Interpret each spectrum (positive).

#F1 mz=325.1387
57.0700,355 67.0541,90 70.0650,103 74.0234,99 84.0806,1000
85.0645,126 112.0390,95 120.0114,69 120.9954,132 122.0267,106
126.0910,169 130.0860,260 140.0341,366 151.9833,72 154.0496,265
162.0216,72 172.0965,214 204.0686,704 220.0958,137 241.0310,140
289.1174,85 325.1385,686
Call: Level 4: C15H20N2O6 | [M+H]+. Elutes at 3.2 min.
Annotated peaks: 325.1385 = C15H21N2O6+ (precursor) | 289.1174 = C15H17N2O4+ (loss of 2 H2O) | 220.0958 = C12H14NO3+ | 204.0686 = C14H8N2+• | 172.0965 = C8H14NO3+ | 154.0496 = C7H8NO3+ | 140.0341 = C6H6NO3+ | 130.0860 = C6H12NO2+ | 126.0910 = C7H12NO+ | 112.0390 = C5H6NO2+ | 85.0645 = C5H9O+ | 84.0806 = C5H10N+ | 74.0234 = C2H4NO2+ | 70.0650 = C4H8N+ | 67.0541 = C5H7+ | 57.0700 = C4H9+

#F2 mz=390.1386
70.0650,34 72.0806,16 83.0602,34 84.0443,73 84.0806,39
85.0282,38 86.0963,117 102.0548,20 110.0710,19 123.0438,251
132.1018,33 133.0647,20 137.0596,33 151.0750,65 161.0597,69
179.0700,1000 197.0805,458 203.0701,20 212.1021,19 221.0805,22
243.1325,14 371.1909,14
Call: Ion formula C16H24NO10+; adduct and structure open. Likely class: Organooxygen compounds. Estimated probability 1.00. Elutes at 3.3 min.
Annotated peaks: 197.0805 = C10H13O4+ | 179.0700 = C10H11O3+ | 161.0597 = C10H9O2+ | 151.0750 = C9H11O2+ | 123.0438 = C7H7O2+

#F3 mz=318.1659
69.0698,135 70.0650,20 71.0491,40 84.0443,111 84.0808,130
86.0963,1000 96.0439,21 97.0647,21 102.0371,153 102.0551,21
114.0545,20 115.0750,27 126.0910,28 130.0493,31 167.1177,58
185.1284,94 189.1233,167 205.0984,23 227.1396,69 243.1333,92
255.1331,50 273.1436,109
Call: Likely formula C13H23N3O6 ([M+H]+, ion C13H24N3O6+). Likely class: Carboxylic acids and derivatives. Estimated probability 0.93. Elutes at 2.9 min.
Ranked candidates for C13H23N3O6 [M+H]+: gamma-Glu-Leu-Gly, CC(C)CC(NC(=O)CCC(N)C(=O)O)C(=O)NCC(=O)O, p=0.15 | CCC(C)C(NC(=O)CCC(N)C(=O)O)C(=O)NCC(=O)O (in silico), p=0.10 | not listed, p=0.75
Annotated peaks: 273.1436 = C12H21N2O5+ (loss of CH3NO) | 255.1331 = C12H19N2O4+ (loss of CH5NO2) | 243.1333 = C11H19N2O4+ (loss of C2H5NO2) | 227.1396 = C11H19N2O3+ (loss of C2H5NO3) | 189.1233 = C8H17N2O3+ | 185.1284 = C9H17N2O2+ | 167.1177 = C9H15N2O+ | 86.0963 = C5H12N+ | 84.0808 = C5H10N+ | 84.0443 = C4H6NO+ | 69.0698 = C5H9+

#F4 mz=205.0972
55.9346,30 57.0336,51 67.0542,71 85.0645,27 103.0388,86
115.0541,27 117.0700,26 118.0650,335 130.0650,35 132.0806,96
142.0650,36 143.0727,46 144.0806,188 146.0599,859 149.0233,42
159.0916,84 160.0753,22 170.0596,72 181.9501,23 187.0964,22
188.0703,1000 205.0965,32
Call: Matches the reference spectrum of Tryptophan. Formula C11H12N2O2, ion [M+H]+, structure C(c1c[nH]c2ccccc12)C(N)C(=O)O. Belongs to Indoles and derivatives. Elutes at 2.8 min.
Annotated peaks: 205.0965 = C11H13N2O2+ (precursor) | 188.0703 = C11H10NO2+ (loss of NH3) | 170.0596 = C11H8NO+ (loss of H2O + NH3) | 160.0753 = C10H10NO+ (loss of CH3NO) | 159.0916 = C10H11N2+ tryptophan immonium | 146.0599 = C9H8NO+ (loss of C2H5NO) | 144.0806 = C10H10N+ (loss of CH3NO2) | 142.0650 = C10H8N+ (loss of CH5NO2) | 132.0806 = C9H10N+ (*Cc1c[nH]c2ccccc12) | 130.0650 = C9H8N+ indolylmethyl (quinolinium) | 118.0650 = C8H8N+ (*c1c[nH]c2ccccc12) | 117.0700 = C9H9+ (loss of C2H4N2O2) | 115.0541 = C9H7+ (loss of C2H6N2O2)

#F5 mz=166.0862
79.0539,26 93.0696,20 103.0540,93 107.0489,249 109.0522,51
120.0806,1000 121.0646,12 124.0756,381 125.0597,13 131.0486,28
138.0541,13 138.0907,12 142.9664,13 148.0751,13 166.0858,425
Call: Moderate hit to Phenylalanine, NC(Cc1ccccc1)C(=O)O; C9H11NO2 as [M+H]+. The formula is firmer than the structure. (Organic acids and derivatives > Carboxylic acids and derivatives). Elutes at 3.1 min.
Annotated peaks: 166.0858 = C9H12NO2+ (precursor) | 131.0486 = C9H7O+ (loss of H2O + NH3) | 120.0806 = C8H10N+ (loss of CH2O2) | 107.0489 = C7H7O+ (loss of C2H5NO) | 103.0540 = C8H7+ (loss of CH5NO2) | 93.0696 = C7H9+ (loss of C2H3NO2) | 79.0539 = C6H7+ (loss of C3H5NO2)

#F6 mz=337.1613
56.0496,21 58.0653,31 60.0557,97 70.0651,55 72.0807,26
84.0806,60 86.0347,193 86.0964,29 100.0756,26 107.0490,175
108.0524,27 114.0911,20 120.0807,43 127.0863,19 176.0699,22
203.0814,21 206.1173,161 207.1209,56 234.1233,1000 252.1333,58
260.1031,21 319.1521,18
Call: Best ion formula, uncertain: C14H21N6O4+. Another ion of the same compound would help confirm this. Estimated probability 0.55. Elutes at 3.4 min.
Annotated peaks: 252.1333 = C12H18N3O3+ (loss of C2H3N3O) | 234.1233 = C12H16N3O2+ | 120.0807 = C8H10N+ | 107.0490 = C7H7O+ | 84.0806 = C5H10N+ | 70.0651 = C4H8N+

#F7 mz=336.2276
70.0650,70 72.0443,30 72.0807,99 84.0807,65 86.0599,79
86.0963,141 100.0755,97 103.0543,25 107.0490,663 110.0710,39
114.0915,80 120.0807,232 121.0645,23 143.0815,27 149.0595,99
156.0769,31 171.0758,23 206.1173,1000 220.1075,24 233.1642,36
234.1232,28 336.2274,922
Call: Likely formula C18H29N3O3 ([M+H]+, ion C18H30N3O3+). Likely class: Phenols. Estimated probability 0.96. Elutes at 3.4 min.
Ranked candidates for C18H29N3O3 [M+H]+: CC(=O)NCCCCNCCCNC(=O)CCc1ccc(O)cc1 (in silico), p=0.20 | CC(=O)NCCCNCCCCNC(=O)CCc1ccc(O)cc1 (in silico), p=0.03 | not listed, p=0.77
Annotated peaks: 336.2274 = C18H30N3O3+ (precursor) | 206.1173 = C12H16NO2+ | 149.0595 = C9H9O2+ | 120.0807 = C8H10N+ | 114.0915 = C6H12NO+ | 107.0490 = C7H7O+ | 100.0755 = C5H10NO+ | 86.0963 = C5H12N+ | 86.0599 = C4H8NO+ | 84.0807 = C5H10N+ | 72.0807 = C4H10N+ | 70.0650 = C4H8N+

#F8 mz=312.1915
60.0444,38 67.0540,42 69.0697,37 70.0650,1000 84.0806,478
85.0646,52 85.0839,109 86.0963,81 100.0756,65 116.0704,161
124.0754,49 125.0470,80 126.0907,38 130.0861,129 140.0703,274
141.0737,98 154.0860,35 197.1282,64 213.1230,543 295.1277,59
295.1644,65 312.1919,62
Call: Likely formula C15H25N3O4 ([M+H]+, ion C15H26N3O4+). Estimated probability 0.94. Elutes at 3.2 min.
Ranked candidates for C15H25N3O4 [M+H]+: NCCCCC(=O)N1CCCC1C(=O)N1CCCC1C(=O)O (in silico), p=0.16 | Val-pro-pro, CC(C)C(N)C(=O)N1CCCC1C(=O)N1CCCC1C(=O)O, p=0.08 | not listed, p=0.76
Annotated peaks: 312.1919 = C15H26N3O4+ (precursor) | 295.1644 = C15H23N2O4+ (loss of NH3) | 213.1230 = C10H17N2O3+ (loss of C5H9NO) | 197.1282 = C10H17N2O2+ | 140.0703 = C7H10NO2+ | 130.0861 = C6H12NO2+ | 124.0754 = C7H10NO+ | 116.0704 = C5H10NO2+ | 100.0756 = C5H10NO+ | 86.0963 = C5H12N+ | 85.0646 = C5H9O+ | 84.0806 = C5H10N+ | 70.0650 = C4H8N+ | 67.0540 = C5H7+

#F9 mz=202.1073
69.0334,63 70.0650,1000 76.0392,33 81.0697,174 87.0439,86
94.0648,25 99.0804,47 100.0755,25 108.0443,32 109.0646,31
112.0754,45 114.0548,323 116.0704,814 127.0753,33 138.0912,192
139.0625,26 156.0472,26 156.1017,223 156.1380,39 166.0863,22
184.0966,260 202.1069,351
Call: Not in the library, but it fragments like 3-hydroxypentanoyl proline (CCC(O)CC(=O)N1CCCC1C(=O)O) offset by -14.0157 = -CH2. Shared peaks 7, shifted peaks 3. So [M+H]+ of C9H15NO4. Likely change: one CH2 fewer (demethylated form or lower homolog). The scaffold is a hypothesis. Elutes at 3.1 min.
Annotated peaks: 202.1069 = C9H16NO4+ (precursor) | 184.0966 = C9H14NO3+ (loss of H2O) | 166.0863 = C9H12NO2+ (loss of 2 H2O) | 156.1017 = C8H14NO2+ (loss of CH2O2) | 138.0912 = C8H12NO+ (loss of CH2O2 + H2O) | 116.0704 = C5H10NO2+ (loss of C4H6O2) | 114.0548 = C5H8NO2+ (loss of C4H8O2) | 112.0754 = C6H10NO+ (loss of C3H6O3) | 87.0439 = C4H7O2+ | 70.0650 = C4H8N+ | 69.0334 = C4H5O+

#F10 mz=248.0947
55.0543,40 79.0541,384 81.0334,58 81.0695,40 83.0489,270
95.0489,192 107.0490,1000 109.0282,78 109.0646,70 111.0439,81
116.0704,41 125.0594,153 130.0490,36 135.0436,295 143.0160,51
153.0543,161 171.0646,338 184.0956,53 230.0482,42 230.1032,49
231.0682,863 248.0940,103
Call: Ion formula C10H18NO4S+; adduct and structure open. Estimated probability 0.99. Elutes at 2.7 min.
Annotated peaks: 248.0940 = C10H18NO4S+ (precursor) | 231.0682 = C10H15O4S+ (loss of NH3) | 184.0956 = C9H14NO3+ (loss of CH4OS) | 171.0646 = C8H11O4+ (loss of C2H7NS) | 153.0543 = C8H9O3+ (loss of C2H9NOS) | 143.0160 = C6H7O2S+ | 135.0436 = C8H7O2+ | 125.0594 = C7H9O2+ | 111.0439 = C6H7O2+ | 109.0646 = C7H9O+ | 109.0282 = C6H5O2+ | 107.0490 = C7H7O+ | 95.0489 = C6H7O+ | 83.0489 = C5H7O+ | 81.0695 = C6H9+ | 81.0334 = C5H5O+ | 79.0541 = C6H7+

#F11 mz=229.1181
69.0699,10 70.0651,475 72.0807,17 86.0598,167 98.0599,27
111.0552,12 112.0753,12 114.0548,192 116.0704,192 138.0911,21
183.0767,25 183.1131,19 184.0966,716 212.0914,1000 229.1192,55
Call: Likely formula C10H16N2O4 ([M+H]+, ion C10H17N2O4+). Likely class: Carboxylic acids and derivatives. Estimated probability 0.99. Elutes at 2.7 min.
Ranked candidates for C10H16N2O4 [M+H]+: NC(=O)CCCC(=O)N1CCCC1C(=O)O (in silico), p=0.21 | not listed, p=0.79
Annotated peaks: 229.1192 = C10H17N2O4+ (precursor) | 212.0914 = C10H14NO4+ (loss of NH3) | 184.0966 = C9H14NO3+ (loss of CH3NO) | 116.0704 = C5H10NO2+ | 114.0548 = C5H8NO2+ | 86.0598 = C4H8NO+ | 70.0651 = C4H8N+

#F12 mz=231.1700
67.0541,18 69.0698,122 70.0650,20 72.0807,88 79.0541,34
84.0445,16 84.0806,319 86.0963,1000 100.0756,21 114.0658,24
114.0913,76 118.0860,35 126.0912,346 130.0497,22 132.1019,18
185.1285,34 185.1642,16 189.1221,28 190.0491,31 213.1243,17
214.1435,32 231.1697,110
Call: Likely formula C11H22N2O3 ([M+H]+, ion C11H23N2O3+). Likely class: Carboxylic acids and derivatives. Estimated probability 0.99. Elutes at 3.0 min.
Ranked candidates for C11H22N2O3 [M+H]+: H-Ile-Val-OH, CCC(C)C(N)C(=O)NC(C(=O)O)C(C)C, p=0.09 | 2-(6-aminohexanoylamino)-3-methylbutanoic acid, CC(C)C(NC(=O)CCCCCN)C(=O)O, p=0.07 | Leucylvaline, CC(C)CC(N)C(=O)NC(C(=O)O)C(C)C, p=0.05 | not listed, p=0.79
Annotated peaks: 231.1697 = C11H23N2O3+ (precursor) | 126.0912 = C7H12NO+ | 114.0913 = C6H12NO+ | 86.0963 = C5H12N+ | 84.0806 = C5H10N+ | 72.0807 = C4H10N+ | 69.0698 = C5H9+

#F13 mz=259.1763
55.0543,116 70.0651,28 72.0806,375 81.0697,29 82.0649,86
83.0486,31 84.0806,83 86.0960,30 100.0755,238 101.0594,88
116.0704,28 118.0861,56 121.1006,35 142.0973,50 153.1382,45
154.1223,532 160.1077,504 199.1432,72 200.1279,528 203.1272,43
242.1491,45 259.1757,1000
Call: Likely formula C11H22N4O3 ([M+H]+, ion C11H23N4O3+). Likely class: Carboxylic acids and derivatives. Estimated probability 0.98. Elutes at 3.3 min.
Ranked candidates for C11H22N4O3 [M+H]+: CC(C)C(NC(=O)CCCCNC(=N)N)C(=O)O (in silico), p=0.18 | 5-[5-(diaminomethylideneamino)pentanoylamino]pentanoic acid, NC(N)=NCCCCC(=O)NCCCCC(=O)O, p=0.04 | not listed, p=0.78
Annotated peaks: 259.1757 = C11H23N4O3+ (precursor) | 242.1491 = C11H20N3O3+ (loss of NH3) | 200.1279 = C10H18NO3+ (loss of CH5N3) | 199.1432 = C10H19N2O2+ (loss of CH4N2O) | 160.1077 = C6H14N3O2+ (loss of C5H9NO) | 154.1223 = C9H16NO+ | 153.1382 = C9H17N2+ | 142.0973 = C6H12N3O+ | 121.1006 = C9H13+ | 118.0861 = C5H12NO2+ | 116.0704 = C5H10NO2+ | 101.0594 = C5H9O2+ | 100.0755 = C5H10NO+ | 86.0960 = C5H12N+ | 84.0806 = C5H10N+ | 83.0486 = C5H7O+ | 82.0649 = C5H8N+ | 81.0697 = C6H9+ | 72.0806 = C4H10N+ | 70.0651 = C4H8N+ | 55.0543 = C4H7+

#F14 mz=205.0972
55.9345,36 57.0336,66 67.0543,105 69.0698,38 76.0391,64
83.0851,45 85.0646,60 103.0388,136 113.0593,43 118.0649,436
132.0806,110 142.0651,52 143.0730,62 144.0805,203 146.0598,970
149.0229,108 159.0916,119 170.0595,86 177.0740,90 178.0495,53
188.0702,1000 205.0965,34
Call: [M+H]+ of C11H12N2O2. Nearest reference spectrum Tryptophan, NC(Cc1c[nH]c2ccccc12)C(=O)O; the fit is partial, so an isomer is as likely. Class: Organoheterocyclic compounds / Indoles and derivatives. Elutes at 3.2 min.
Annotated peaks: 205.0965 = C11H13N2O2+ (precursor) | 188.0702 = C11H10NO2+ (loss of NH3) | 170.0595 = C11H8NO+ (loss of H2O + NH3) | 159.0916 = C10H11N2+ (loss of CH2O2) | 146.0598 = C9H8NO+ (loss of C2H5NO) | 144.0805 = C10H10N+ (loss of CH3NO2) | 142.0651 = C10H8N+ (loss of CH5NO2) | 132.0806 = C9H10N+ (loss of C2H3NO2) | 118.0649 = C8H8N+ (loss of C3H5NO2)

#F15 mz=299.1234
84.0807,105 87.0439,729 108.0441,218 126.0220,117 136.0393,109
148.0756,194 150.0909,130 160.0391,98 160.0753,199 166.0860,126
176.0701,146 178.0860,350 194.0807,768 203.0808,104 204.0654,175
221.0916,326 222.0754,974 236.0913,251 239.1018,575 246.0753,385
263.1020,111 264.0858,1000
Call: Ion formula C13H19N2O6+; adduct and structure open. Estimated probability 0.94. Elutes at 3.1 min.
Annotated peaks: 264.0858 = C13H14NO5+ (loss of H2O + NH3) | 263.1020 = C13H15N2O4+ (loss of 2 H2O) | 246.0753 = C13H12NO4+ (loss of 2 H2O + NH3) | 239.1018 = C11H15N2O4+ (loss of C2H4O2) | 236.0913 = C12H14NO4+ (loss of CH5NO2) | 222.0754 = C11H12NO4+ (loss of C2H7NO2) | 221.0916 = C11H13N2O3+ (loss of C2H6O3) | 204.0654 = C11H10NO3+ (loss of C2H9NO3) | 203.0808 = C11H11N2O2+ (loss of C2H8O4) | 194.0807 = C10H12NO3+ | 178.0860 = C10H12NO2+ | 176.0701 = C10H10NO2+ | 166.0860 = C9H12NO2+ | 160.0753 = C10H10NO+ | 160.0391 = C9H6NO2+ | 150.0909 = C9H12NO+ | 148.0756 = C9H10NO+ | 136.0393 = C7H6NO2+ | 108.0441 = C6H6NO+ | 87.0439 = C4H7O2+ | 84.0807 = C5H10N+

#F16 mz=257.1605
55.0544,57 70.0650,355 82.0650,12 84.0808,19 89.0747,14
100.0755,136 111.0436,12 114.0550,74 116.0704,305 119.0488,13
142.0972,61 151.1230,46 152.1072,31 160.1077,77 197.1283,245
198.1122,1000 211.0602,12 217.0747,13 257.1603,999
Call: Likely formula C11H20N4O3 ([M+H]+, ion C11H21N4O3+). Likely class: Carboxylic acids and derivatives. Estimated probability 1.00. Elutes at 2.6 min.
Ranked candidates for C11H20N4O3 [M+H]+: N=C(N)NCCCCC(=O)N1CCCC1C(=O)O (in silico), p=0.20 | not listed, p=0.80
Annotated peaks: 257.1603 = C11H21N4O3+ (precursor) | 198.1122 = C10H16NO3+ (loss of CH5N3) | 197.1283 = C10H17N2O2+ (loss of CH4N2O) | 160.1077 = C6H14N3O2+ (loss of C5H7NO) | 151.1230 = C9H15N2+ | 142.0972 = C6H12N3O+ | 116.0704 = C5H10NO2+ | 114.0550 = C5H8NO2+ | 100.0755 = C5H10NO+ | 70.0650 = C4H8N+ | 55.0544 = C4H7+

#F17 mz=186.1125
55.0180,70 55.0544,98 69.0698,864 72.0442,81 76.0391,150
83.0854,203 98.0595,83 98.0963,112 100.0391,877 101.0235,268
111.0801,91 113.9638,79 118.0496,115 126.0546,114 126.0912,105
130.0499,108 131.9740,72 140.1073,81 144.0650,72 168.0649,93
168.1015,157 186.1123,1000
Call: Ion formula C9H16NO3+; adduct and structure open. Estimated probability 0.99. Elutes at 2.9 min.
Annotated peaks: 186.1123 = C9H16NO3+ (precursor) | 168.1015 = C9H14NO2+ (loss of H2O) | 144.0650 = C6H10NO3+ (loss of C3H6) | 140.1073 = C8H14NO+ (loss of CH2O2) | 130.0499 = C5H8NO3+ (loss of C4H8) | 126.0912 = C7H12NO+ (loss of C2H4O2) | 126.0546 = C6H8NO2+ (loss of C3H8O) | 118.0496 = C4H8NO3+ (loss of C5H8) | 111.0801 = C7H11O+ (loss of C2H5NO2) | 101.0235 = C4H5O3+ (loss of C5H11N) | 100.0391 = C4H6NO2+ (loss of C5H10O) | 98.0963 = C6H12N+ (loss of C3H4O3) | 98.0595 = C5H8NO+ (loss of C4H8O2) | 83.0854 = C6H11+ | 76.0391 = C2H6NO2+ | 72.0442 = C3H6NO+ | 69.0698 = C5H9+ | 55.0544 = C4H7+ | 55.0180 = C3H3O+

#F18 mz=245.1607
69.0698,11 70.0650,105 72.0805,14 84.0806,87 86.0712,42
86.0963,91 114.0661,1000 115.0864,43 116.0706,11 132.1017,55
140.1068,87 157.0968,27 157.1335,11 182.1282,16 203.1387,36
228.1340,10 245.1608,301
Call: Likely formula C10H20N4O3 ([M+H]+, ion C10H21N4O3+). Likely class: Carboxylic acids and derivatives. Estimated probability 0.98. Elutes at 3.4 min.
Ranked candidates for C10H20N4O3 [M+H]+: CCC(C)C(NC(=O)CN(C)C(=N)N)C(=O)O, p=0.11 | CC(C)CC(NC(=O)CN(C)C(=N)N)C(=O)O, p=0.10 | not listed, p=0.79
Annotated peaks: 245.1608 = C10H21N4O3+ (precursor) | 140.1068 = C8H14NO+ | 132.1017 = C6H14NO2+ | 115.0864 = C5H11N2O+ | 114.0661 = C4H8N3O+ | 86.0963 = C5H12N+ | 86.0712 = C3H8N3+ | 84.0806 = C5H10N+ | 70.0650 = C4H8N+

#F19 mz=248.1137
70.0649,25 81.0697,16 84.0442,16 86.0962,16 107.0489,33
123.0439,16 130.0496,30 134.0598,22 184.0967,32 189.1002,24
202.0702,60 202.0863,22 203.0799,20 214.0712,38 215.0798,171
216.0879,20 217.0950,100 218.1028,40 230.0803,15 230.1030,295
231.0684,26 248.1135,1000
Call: Likely formula C11H13N5O2 ([M+H]+, ion C11H14N5O2+). Estimated probability 0.73. Elutes at 3.1 min.
Ranked candidates for C11H13N5O2 [M+H]+: CC(CO)c1cn2c3nc[nH]c3c(=O)n(C)c2n1 (in silico), p=0.17 | not listed, p=0.83
Annotated peaks: 248.1135 = C11H14N5O2+ (precursor) | 230.1030 = C11H12N5O+ (loss of H2O) | 218.1028 = C10H12N5O+ (loss of CH2O) | 217.0950 = C10H11N5O+• | 216.0879 = C10H10N5O+ (loss of CH4O) | 215.0798 = C10H9N5O+• | 214.0712 = C10H8N5O+ (loss of CH6O) | 134.0598 = C8H8NO+ | 123.0439 = C7H7O2+ | 107.0489 = C7H7O+ | 84.0442 = C4H6NO+ | 81.0697 = C6H9+ | 70.0649 = C4H8N+

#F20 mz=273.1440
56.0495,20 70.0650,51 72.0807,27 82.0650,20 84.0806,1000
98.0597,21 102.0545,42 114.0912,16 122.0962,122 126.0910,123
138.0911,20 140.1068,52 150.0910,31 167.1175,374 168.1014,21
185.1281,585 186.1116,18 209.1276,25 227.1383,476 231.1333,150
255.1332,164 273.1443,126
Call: Ion formula C12H21N2O5+; adduct and structure open. Likely class: Carboxylic acids and derivatives. Estimated probability 1.00. Elutes at 3.1 min.
Annotated peaks: 273.1443 = C12H21N2O5+ (precursor) | 255.1332 = C12H19N2O4+ (loss of H2O) | 231.1333 = C10H19N2O4+ (loss of C2H2O) | 227.1383 = C11H19N2O3+ (loss of CH2O2) | 185.1281 = C9H17N2O2+ (loss of C3H4O3) | 167.1175 = C9H15N2O+ | 140.1068 = C8H14NO+ | 126.0910 = C7H12NO+ | 122.0962 = C8H12N+ | 102.0545 = C4H8NO2+ | 84.0806 = C5H10N+ | 70.0650 = C4H8N+

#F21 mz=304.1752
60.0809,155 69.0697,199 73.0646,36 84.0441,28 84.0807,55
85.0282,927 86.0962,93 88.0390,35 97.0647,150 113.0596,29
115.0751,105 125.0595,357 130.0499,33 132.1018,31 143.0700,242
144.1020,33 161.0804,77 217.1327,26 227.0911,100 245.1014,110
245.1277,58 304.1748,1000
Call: acylcarnitine; CAR 7:1;O2; C14H25NO6; [M+H]+. Elutes at 3.2 min.
Annotated peaks: 304.1748 = C14H26NO6+ (precursor) | 245.1014 = C11H17O6+ (loss of C3H9N) | 227.0911 = C11H15O5+ (loss of C3H11NO) | 161.0804 = C7H13O4+ | 143.0700 = C7H11O3+ | 125.0595 = C7H9O2+ | 115.0751 = C6H11O2+ | 97.0647 = C6H9O+ | 86.0962 = C5H12N+ | 85.0282 = C4H5O2+ | 84.0807 = C5H10N+ | 69.0697 = C5H9+ | 60.0809 = C3H10N+

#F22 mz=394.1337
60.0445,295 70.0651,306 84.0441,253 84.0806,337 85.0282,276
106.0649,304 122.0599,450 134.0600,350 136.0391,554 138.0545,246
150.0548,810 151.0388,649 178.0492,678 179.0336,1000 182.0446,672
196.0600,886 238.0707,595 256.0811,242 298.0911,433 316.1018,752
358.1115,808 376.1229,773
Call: Ion formula C15H24NO11+; adduct and structure open. Estimated probability 1.00. Elutes at 3.3 min.
Annotated peaks: 376.1229 = C15H22NO10+ (loss of H2O) | 358.1115 = C15H20NO9+ (loss of 2 H2O) | 316.1018 = C13H18NO8+ (loss of C2H6O3) | 298.0911 = C13H16NO7+ (loss of C2H8O4) | 256.0811 = C11H14NO6+ | 196.0600 = C9H10NO4+ | 182.0446 = C8H8NO4+ | 179.0336 = C9H7O4+ | 178.0492 = C9H8NO3+ | 151.0388 = C8H7O3+ | 150.0548 = C8H8NO2+ | 138.0545 = C7H8NO2+ | 136.0391 = C7H6NO2+ | 134.0600 = C8H8NO+ | 122.0599 = C7H8NO+ | 106.0649 = C7H8N+ | 85.0282 = C4H5O2+ | 84.0806 = C5H10N+ | 84.0441 = C4H6NO+ | 70.0651 = C4H8N+ | 60.0445 = C2H6NO+

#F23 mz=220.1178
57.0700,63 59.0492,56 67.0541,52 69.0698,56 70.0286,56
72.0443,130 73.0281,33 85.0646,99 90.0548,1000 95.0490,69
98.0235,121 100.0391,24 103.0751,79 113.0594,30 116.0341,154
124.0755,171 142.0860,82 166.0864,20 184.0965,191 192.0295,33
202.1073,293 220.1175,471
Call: Neutral formula C9H17NO5 ([M+H]+); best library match pantothenic acid, SMILES C(O)C(C)(C)C(O)C(=O)NCCC(=O)O. Compound class: Organic oxygen compounds > Organooxygen compounds. Elutes at 3.2 min.
Annotated peaks: 220.1175 = C9H18NO5+ (precursor) | 202.1073 = C9H16NO4+ (loss of H2O) | 184.0965 = C9H14NO3+ (loss of 2 H2O) | 166.0864 = C9H12NO2+ (loss of 3 H2O) | 142.0860 = C7H12NO2+ (loss of C2H6O3) | 124.0755 = C7H10NO+ (loss of C2H8O4) | 116.0341 = C4H6NO3+ (*C(=O)NCCC(=O)O) | 113.0594 = C6H9O2+ | 103.0751 = C5H11O2+ (*C(O)C(C)(C)CO) | 100.0391 = C4H6NO2+ | 98.0235 = C4H4NO2+ | 95.0490 = C6H7O+ | 90.0548 = C3H8NO2+ | 85.0646 = C5H9O+ | 73.0281 = C3H5O2+ | 72.0443 = C3H6NO+ | 70.0286 = C3H4NO+ | 69.0698 = C5H9+ | 67.0541 = C5H7+ | 59.0492 = C3H7O+ | 57.0700 = C4H9+

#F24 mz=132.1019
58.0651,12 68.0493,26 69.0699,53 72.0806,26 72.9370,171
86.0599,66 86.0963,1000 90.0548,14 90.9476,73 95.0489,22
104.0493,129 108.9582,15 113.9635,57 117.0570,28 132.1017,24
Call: Likely formula C6H13NO2 ([M+H]+, ion C6H14NO2+). Likely class: Carboxylic acids and derivatives. Estimated probability 0.96. Elutes at 3.0 min.
Ranked candidates for C6H13NO2 [M+H]+: Leucine, CC(C)CC(N)C(=O)O, p=0.32 | Isoleucine, CCC(C)C(N)C(=O)O, p=0.14 | not listed, p=0.54
Annotated peaks: 132.1017 = C6H14NO2+ (precursor) | 86.0963 = C5H12N+ (loss of CH2O2) | 86.0599 = C4H8NO+ (loss of C2H6O) | 69.0699 = C5H9+ (loss of CH5NO2)

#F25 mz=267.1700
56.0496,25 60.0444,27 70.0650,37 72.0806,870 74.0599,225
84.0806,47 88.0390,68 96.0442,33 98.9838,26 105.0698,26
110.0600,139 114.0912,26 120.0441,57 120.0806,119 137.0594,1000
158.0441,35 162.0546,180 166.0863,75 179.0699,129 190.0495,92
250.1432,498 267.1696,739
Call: Ion formula C14H23N2O3+; adduct and structure open. Likely class: Phenols. Estimated probability 1.00. Elutes at 3.2 min.
Annotated peaks: 267.1696 = C14H23N2O3+ (precursor) | 250.1432 = C14H20NO3+ (loss of NH3) | 179.0699 = C10H11O3+ (loss of C4H12N2) | 166.0863 = C9H12NO2+ | 137.0594 = C8H9O2+ | 120.0806 = C8H10N+ | 120.0441 = C7H6NO+ | 110.0600 = C6H8NO+ | 88.0390 = C3H6NO2+ | 84.0806 = C5H10N+ | 74.0599 = C3H8NO+ | 72.0806 = C4H10N+

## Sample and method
Organism or sample type: Mus musculus
MS platform: Q Exactive
Material: feces
Extract: 70% methanol
Genotype: wild type
Dataset: BAAT knockout mouse metabolome
